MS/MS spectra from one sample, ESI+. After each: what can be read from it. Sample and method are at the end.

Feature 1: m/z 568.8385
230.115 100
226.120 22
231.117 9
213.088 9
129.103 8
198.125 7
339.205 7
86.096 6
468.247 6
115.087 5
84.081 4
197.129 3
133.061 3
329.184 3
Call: No annotation. tR 2.6 min.

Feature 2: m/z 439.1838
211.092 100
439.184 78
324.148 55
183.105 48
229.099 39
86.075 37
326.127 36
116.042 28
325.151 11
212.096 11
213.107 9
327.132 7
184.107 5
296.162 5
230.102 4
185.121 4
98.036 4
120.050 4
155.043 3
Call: Unassigned. tR 2.6 min.

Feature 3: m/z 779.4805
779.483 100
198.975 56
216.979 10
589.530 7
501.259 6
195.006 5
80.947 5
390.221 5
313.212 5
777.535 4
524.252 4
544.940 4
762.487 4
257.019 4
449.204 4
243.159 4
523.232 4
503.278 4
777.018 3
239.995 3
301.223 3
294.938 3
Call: Not annotated. tR 9.9 min.

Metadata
Organism or sample type: Escherichia coli
Instrument: maXis 4G
Preparation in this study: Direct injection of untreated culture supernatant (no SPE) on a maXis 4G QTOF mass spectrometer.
Material: culture supernatant
Extract: untreated, no SPE
Setting: American Gut bloom isolates
Method: direct injection, maXis 4G
Study: AMG Bloom Attack untreated supernatant
